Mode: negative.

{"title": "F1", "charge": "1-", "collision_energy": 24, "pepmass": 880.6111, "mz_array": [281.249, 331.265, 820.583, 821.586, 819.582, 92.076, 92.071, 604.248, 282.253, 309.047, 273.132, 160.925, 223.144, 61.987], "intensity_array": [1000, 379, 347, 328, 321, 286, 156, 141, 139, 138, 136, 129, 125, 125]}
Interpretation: phosphatidylcholine; PC 18:1_22:4; C48H86NO8P; [M+HCOO]-. tR 13.3 min.
Annotated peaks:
  92.071 C3H10NO2-
  281.249 C18H33O2-
  331.265 C22H35O2-
  819.582 C47H82NO8P-•

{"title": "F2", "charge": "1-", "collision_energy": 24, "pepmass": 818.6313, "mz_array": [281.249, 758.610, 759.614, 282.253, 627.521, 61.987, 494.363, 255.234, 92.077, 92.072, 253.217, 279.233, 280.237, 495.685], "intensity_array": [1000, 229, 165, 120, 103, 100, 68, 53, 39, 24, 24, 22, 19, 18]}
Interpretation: Ion C45H89NO9P-, likely [M+HCOO]- of C44H88NO7P; structure open. tR 12.4 min.
Annotated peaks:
  255.234 C16H31O2-
  281.249 C18H33O2-
  494.363 C25H53NO6P-
  758.610 C43H85NO7P- (C2H4O2 lost)

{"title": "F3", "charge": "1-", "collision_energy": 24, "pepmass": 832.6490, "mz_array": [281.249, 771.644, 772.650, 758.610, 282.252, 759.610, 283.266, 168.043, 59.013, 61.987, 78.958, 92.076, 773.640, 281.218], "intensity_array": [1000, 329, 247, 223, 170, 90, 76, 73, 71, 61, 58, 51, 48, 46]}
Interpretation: Ion C46H91NO9P-, likely [M+CH3COO]- of C44H88NO7P; structure open. tR 12.2 min.
Annotated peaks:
  168.043 C4H11NO4P-
  281.249 C18H33O2-
  283.266 C18H35O2-
  758.610 C43H85NO7P- (C3H6O2 lost)

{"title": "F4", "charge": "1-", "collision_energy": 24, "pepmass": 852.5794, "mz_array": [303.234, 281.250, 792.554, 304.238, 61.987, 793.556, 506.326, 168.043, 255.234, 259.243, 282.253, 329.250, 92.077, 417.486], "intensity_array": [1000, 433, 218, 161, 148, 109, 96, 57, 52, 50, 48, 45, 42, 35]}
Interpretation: Lipid: PC 18:1_20:4 (C46H82NO8P, [M+HCOO]-). tR 12.8 min.
Annotated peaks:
  168.043 C4H11NO4P-
  255.234 C16H31O2-
  259.243 C19H31-
  281.250 C18H33O2-
  303.234 C20H31O2-
  329.250 C22H33O2-
  506.326 C25H49NO7P-
  792.554 C45H79NO8P- (C2H4O2 lost)

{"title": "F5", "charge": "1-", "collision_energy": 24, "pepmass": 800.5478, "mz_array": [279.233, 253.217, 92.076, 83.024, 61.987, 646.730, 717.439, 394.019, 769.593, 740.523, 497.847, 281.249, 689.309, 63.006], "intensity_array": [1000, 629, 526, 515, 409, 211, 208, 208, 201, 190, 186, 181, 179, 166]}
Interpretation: [M+HCOO]- of PC 16:1_18:2, C42H78NO8P (rule-based lipid annotation). tR 12.1 min.
Annotated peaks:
  253.217 C16H29O2-
  279.233 C18H31O2-
  281.249 C18H33O2-

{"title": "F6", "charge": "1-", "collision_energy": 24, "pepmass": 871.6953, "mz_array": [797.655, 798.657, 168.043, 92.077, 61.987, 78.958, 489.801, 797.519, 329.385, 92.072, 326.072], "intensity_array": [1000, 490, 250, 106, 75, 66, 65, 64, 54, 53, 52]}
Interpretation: [M+CH3COO]- of SM 42:2;O2, C47H93N2O6P. tR 12.3 min.
Annotated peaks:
  92.072 C3H10NO2-
  168.043 C4H11NO4P-
  797.655 C46H90N2O6P- (C3H6O2 lost)

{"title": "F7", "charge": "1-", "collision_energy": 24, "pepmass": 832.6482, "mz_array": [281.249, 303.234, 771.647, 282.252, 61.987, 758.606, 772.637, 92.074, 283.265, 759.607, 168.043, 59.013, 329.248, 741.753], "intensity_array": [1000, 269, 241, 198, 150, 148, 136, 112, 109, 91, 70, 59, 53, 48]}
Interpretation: Ion formula C46H91NO9P-; adduct and structure open. tR 12.8 min.
Annotated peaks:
  168.043 C4H11NO4P-
  281.249 C18H33O2-
  283.265 C18H35O2-
  303.234 C20H31O2-
  329.248 C22H33O2-

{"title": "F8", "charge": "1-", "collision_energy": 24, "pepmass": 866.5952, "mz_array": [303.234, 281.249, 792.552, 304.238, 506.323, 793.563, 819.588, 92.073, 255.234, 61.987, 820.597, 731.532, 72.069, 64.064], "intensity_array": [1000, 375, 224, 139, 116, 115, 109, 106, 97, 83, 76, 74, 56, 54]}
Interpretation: Fragments are those of a phosphatidylcholine. Mass fits PC 18:1_20:4, C46H82NO8P, as [M+CH3COO]-. tR 12.8 min.
Annotated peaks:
  255.234 C16H31O2-
  281.249 C18H33O2-
  303.234 C20H31O2-
  793.563 C45H80NO8P-•

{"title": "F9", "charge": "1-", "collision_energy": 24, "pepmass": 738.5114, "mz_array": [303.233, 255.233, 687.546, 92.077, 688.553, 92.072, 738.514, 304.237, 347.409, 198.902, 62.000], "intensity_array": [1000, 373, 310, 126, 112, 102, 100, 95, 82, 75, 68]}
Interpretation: Ion C41H73NO8P-, likely [M-H]- of C41H74NO8P; structure open. tR 12.8 min.
Annotated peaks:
  92.072 C3H10NO2-
  255.233 C16H31O2-
  303.233 C20H31O2-
  738.514 C41H73NO8P- (precursor)

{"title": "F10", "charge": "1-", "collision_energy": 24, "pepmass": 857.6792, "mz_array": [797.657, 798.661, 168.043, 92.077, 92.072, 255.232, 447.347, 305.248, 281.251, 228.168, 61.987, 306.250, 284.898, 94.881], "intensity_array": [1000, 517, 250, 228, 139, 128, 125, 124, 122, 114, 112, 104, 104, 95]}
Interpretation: Lipid: SM 42:2;O2 (C47H93N2O6P, [M+HCOO]-). Only the total of carbons and double bonds is known. tR 13.4 min.
Annotated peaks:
  92.072 C3H10NO2-
  168.043 C4H11NO4P-
  797.657 C46H90N2O6P- (C2H4O2 lost)

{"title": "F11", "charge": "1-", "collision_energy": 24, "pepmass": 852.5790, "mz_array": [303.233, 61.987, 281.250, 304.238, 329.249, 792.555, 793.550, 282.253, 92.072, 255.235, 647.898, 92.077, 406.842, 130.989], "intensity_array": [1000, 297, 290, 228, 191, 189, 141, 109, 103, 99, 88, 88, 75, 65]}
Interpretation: Fragments are those of a phosphatidylcholine. Mass fits PC 18:1_20:4, C46H82NO8P, as [M+HCOO]-. tR 13.0 min.
Annotated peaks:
  92.072 C3H10NO2-
  281.250 C18H33O2-
  303.233 C20H31O2-
  329.249 C22H33O2-
  792.555 C45H79NO8P- (C2H4O2 lost)

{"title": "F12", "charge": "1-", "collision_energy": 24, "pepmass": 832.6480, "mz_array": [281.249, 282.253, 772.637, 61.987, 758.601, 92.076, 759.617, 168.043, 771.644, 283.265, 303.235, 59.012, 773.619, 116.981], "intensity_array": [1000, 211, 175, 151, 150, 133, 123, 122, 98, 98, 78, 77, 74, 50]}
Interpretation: Ion formula C46H91NO9P-; adduct and structure open. tR 13.2 min.
Annotated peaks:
  168.043 C4H11NO4P-
  281.249 C18H33O2-
  283.265 C18H35O2-

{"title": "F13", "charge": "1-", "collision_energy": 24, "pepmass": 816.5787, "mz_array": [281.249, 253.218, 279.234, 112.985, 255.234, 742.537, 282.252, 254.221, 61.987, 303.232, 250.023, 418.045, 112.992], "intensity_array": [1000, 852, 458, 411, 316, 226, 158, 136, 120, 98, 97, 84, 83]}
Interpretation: Fragments are those of a phosphatidylcholine. Mass fits PC 34:2, C42H80NO8P, as [M+CH3COO]-. tR 12.9 min.
Annotated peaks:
  253.218 C16H29O2-
  255.234 C16H31O2-
  279.234 C18H31O2-
  281.249 C18H33O2-

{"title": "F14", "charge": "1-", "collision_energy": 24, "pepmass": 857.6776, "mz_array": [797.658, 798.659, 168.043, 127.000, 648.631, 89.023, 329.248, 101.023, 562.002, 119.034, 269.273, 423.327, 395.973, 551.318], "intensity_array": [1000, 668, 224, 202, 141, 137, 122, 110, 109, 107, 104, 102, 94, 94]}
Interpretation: [M+HCOO]- of SM 42:2;O2, C47H93N2O6P (rule-based lipid annotation). Sum composition; the individual chains are not resolved. tR 13.2 min.
Annotated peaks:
  168.043 C4H11NO4P-
  423.327 C29H43O2-
  648.631 C42H82NO3-
  797.658 C46H90N2O6P- (C2H4O2 lost)

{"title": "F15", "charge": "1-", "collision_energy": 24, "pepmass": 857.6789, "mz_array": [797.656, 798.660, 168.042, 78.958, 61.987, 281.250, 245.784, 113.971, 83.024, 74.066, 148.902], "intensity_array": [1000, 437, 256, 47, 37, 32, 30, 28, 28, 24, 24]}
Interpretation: Level 3: SM 42:2;O2 | C47H93N2O6P | [M+HCOO]-. Sum composition; the individual chains are not resolved. tR 12.2 min.
Annotated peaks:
  168.042 C8H8O4-•
  797.656 C46H90N2O6P- (C2H4O2 lost)

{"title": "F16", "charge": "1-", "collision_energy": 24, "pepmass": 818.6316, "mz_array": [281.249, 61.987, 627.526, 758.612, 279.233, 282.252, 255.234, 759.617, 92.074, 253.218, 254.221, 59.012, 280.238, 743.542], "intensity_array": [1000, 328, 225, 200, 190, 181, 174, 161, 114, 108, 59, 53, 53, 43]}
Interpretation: Ion formula C45H89NO9P-; adduct and structure open. tR 13.1 min.
Annotated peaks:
  253.218 C16H29O2-
  255.234 C16H31O2-
  279.233 C18H31O2-
  281.249 C18H33O2-

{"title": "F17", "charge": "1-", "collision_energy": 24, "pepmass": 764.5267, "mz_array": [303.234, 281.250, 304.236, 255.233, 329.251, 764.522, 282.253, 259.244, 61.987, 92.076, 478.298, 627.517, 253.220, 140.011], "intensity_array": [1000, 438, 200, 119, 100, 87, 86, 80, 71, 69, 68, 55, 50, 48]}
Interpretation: phosphatidylethanolamine; PE 18:1_20:4; C43H76NO8P; [M-H]-. Chain lengths come from the fragments; sn-positions and double-bond positions are open. tR 12.6 min.
Annotated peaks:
  255.233 C16H31O2-
  259.244 C19H31-
  281.250 C18H33O2-
  303.234 C20H31O2-
  764.522 C43H75NO8P- (precursor)

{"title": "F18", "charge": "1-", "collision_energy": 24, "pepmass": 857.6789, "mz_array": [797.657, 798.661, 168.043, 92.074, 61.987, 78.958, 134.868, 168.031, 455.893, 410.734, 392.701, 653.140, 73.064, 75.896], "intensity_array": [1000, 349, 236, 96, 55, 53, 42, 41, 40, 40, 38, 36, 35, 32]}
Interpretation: Lipid: SM 42:2;O2 (C47H93N2O6P, [M+HCOO]-). tR 12.6 min.
Annotated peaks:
  168.031 C7H6NO4-
  168.043 C4H11NO4P-
  797.657 C46H90N2O6P- (C2H4O2 lost)

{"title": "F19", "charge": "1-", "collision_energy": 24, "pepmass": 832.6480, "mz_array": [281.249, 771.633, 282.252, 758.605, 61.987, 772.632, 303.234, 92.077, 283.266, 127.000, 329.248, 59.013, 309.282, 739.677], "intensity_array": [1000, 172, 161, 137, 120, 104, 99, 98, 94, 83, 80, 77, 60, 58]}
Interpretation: Ion formula C46H91NO9P-; adduct and structure open. tR 13.0 min.
Annotated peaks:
  281.249 C18H33O2-
  283.266 C18H35O2-
  303.234 C20H31O2-

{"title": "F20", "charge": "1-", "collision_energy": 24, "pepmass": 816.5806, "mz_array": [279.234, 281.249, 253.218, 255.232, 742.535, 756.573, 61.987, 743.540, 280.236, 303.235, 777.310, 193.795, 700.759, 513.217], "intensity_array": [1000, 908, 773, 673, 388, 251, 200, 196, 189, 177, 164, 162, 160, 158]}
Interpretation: Ion formula C44H83NO10P-; adduct and structure open. tR 13.3 min.
Annotated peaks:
  253.218 C16H29O2-
  279.234 C18H31O2-
  281.249 C18H33O2-

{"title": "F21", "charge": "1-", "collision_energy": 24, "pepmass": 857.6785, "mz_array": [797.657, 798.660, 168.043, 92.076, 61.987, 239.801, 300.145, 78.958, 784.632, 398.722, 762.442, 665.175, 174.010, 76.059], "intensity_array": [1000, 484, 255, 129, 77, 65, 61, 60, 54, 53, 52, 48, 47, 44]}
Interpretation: Level 3: SM 42:2;O2 | C47H93N2O6P | [M+HCOO]-. tR 12.8 min.
Annotated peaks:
  168.043 C4H11NO4P-
  797.657 C46H90N2O6P- (C2H4O2 lost)

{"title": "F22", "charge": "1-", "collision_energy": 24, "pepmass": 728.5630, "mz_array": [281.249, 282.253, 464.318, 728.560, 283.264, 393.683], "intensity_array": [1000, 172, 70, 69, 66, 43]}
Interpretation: Ion C41H79NO7P-, likely [M-H]- of C41H80NO7P; structure open. tR 12.4 min.
Annotated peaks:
  281.249 C18H33O2-
  283.264 C18H35O2-
  728.560 C41H79NO7P- (precursor)

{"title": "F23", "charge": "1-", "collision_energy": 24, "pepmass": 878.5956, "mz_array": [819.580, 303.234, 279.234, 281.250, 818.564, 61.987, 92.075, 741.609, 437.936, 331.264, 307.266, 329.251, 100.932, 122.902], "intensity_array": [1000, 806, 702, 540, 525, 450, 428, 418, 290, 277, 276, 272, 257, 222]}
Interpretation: Ion formula C49H85NO10P-; adduct and structure open. tR 12.7 min.
Annotated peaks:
  279.234 C18H31O2-
  281.250 C18H33O2-
  303.234 C20H31O2-
  331.264 C22H35O2-
  819.580 C47H82NO8P-•

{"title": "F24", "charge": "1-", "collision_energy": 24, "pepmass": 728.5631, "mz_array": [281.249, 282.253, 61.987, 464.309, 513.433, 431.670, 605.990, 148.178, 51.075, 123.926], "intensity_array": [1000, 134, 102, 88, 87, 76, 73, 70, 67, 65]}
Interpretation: Ion formula C41H79NO7P-; adduct and structure open. tR 13.0 min.
Annotated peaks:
  281.249 C18H33O2-

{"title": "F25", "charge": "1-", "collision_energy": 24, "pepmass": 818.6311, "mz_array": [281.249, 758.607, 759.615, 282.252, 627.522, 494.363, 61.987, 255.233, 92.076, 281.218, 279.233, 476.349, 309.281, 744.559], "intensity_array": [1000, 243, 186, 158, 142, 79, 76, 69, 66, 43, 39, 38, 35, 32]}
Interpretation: Ion C45H89NO9P-, likely [M+HCOO]- of C44H88NO7P; structure open. tR 12.6 min.
Annotated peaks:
  255.233 C16H31O2-
  281.249 C18H33O2-
  494.363 C25H53NO6P-
  758.607 C43H85NO7P- (C2H4O2 lost)

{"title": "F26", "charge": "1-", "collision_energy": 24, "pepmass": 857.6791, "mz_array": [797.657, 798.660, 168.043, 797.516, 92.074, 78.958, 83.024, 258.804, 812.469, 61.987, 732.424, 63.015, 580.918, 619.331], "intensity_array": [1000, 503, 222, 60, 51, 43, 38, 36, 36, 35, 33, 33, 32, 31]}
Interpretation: Fragments are those of a sphingomyelin. Mass fits SM 42:2;O2, C47H93N2O6P, as [M+HCOO]-. Only the total of carbons and double bonds is known. tR 12.4 min.
Annotated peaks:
  168.043 C4H11NO4P-
  797.657 C46H90N2O6P- (C2H4O2 lost)

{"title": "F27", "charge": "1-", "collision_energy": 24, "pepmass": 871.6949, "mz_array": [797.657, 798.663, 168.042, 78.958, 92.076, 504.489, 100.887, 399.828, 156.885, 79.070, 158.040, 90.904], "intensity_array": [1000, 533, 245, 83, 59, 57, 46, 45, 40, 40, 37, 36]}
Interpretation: [M+CH3COO]- of SM 42:2;O2, C47H93N2O6P. tR 12.1 min.
Annotated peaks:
  168.042 C8H8O4-•
  797.657 C46H90N2O6P- (C3H6O2 lost)

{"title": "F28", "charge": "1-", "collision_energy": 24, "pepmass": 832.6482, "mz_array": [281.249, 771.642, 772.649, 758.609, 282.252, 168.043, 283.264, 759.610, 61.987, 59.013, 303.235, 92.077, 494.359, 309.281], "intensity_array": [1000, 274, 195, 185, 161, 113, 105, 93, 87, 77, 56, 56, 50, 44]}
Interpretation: Ion C46H91NO9P-, likely [M+CH3COO]- of C44H88NO7P; structure open. tR 12.4 min.
Annotated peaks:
  168.043 C4H11NO4P-
  281.249 C18H33O2-
  283.264 C18H35O2-
  309.281 C20H37O2-
  758.609 C43H85NO7P- (C3H6O2 lost)

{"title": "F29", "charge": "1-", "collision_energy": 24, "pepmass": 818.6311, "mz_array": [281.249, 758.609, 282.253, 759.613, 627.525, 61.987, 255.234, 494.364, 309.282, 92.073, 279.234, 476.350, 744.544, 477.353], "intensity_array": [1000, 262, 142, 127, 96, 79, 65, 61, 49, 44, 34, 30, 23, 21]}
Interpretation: Ion C45H89NO9P-, likely [M+HCOO]- of C44H88NO7P; structure open. tR 12.2 min.
Annotated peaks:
  255.234 C16H31O2-
  281.249 C18H33O2-
  494.364 C25H53NO6P-
  758.609 C43H85NO7P- (C2H4O2 lost)

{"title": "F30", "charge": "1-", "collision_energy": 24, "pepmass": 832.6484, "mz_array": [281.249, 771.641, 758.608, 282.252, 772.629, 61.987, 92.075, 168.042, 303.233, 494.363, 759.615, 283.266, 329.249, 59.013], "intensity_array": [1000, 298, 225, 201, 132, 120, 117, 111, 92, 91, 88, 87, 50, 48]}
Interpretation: Ion formula C46H91NO9P-; adduct and structure open. Class: Glycerophospholipids. tR 12.6 min.
Annotated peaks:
  168.042 C8H8O4-•
  281.249 C18H33O2-
  283.266 C18H35O2-
  303.233 C20H31O2-
  329.249 C22H33O2-
  494.363 C25H53NO6P-
  758.608 C43H85NO7P- (C3H6O2 lost)

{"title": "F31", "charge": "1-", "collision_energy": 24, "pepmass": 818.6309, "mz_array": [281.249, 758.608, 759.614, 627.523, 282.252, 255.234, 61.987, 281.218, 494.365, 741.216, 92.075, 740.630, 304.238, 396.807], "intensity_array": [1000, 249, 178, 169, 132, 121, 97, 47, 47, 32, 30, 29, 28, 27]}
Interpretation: Ion C45H89NO9P-, likely [M+HCOO]- of C44H88NO7P; structure open. tR 12.8 min.
Annotated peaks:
  255.234 C16H31O2-
  281.249 C18H33O2-
  758.608 C43H85NO7P- (C2H4O2 lost)

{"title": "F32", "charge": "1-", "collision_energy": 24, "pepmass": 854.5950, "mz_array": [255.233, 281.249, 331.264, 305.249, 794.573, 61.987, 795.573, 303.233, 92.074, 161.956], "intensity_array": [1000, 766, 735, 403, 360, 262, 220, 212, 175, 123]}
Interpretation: [M+HCOO]- of PC 38:4, C46H84NO8P (rule-based lipid annotation). tR 13.3 min.
Annotated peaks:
  255.233 C16H31O2-
  281.249 C18H33O2-
  303.233 C20H31O2-
  305.249 C20H33O2-
  331.264 C22H35O2-
  794.573 C45H81NO8P- (C2H4O2 lost)

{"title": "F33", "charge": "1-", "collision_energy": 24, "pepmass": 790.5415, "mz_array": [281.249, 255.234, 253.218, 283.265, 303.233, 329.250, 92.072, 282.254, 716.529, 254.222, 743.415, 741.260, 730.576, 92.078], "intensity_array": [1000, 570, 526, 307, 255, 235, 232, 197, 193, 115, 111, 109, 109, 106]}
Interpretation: Ion C45H77NO8P-, likely [M-H]- of C45H78NO8P; structure open. Class: Glycerophospholipids. tR 13.2 min.
Annotated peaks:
  92.072 C3H10NO2-
  253.218 C16H29O2-
  255.234 C16H31O2-
  281.249 C18H33O2-
  283.265 C18H35O2-
  303.233 C20H31O2-
  329.250 C22H33O2-

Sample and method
Organism: Homo sapiens
Acquired on: Thermo Q Exactive Orbitrap
Study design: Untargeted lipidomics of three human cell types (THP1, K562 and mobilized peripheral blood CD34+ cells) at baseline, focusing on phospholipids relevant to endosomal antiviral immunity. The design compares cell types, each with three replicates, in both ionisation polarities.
Sample metadata: strain: mobilized peripheral blood CD34+ cells; material: cultured cells; group: mPB-CD34+; chromatography: Reversed phase; ACQUITY UPLC HSS T3 (150 x 2.1mm,1.8um)
Data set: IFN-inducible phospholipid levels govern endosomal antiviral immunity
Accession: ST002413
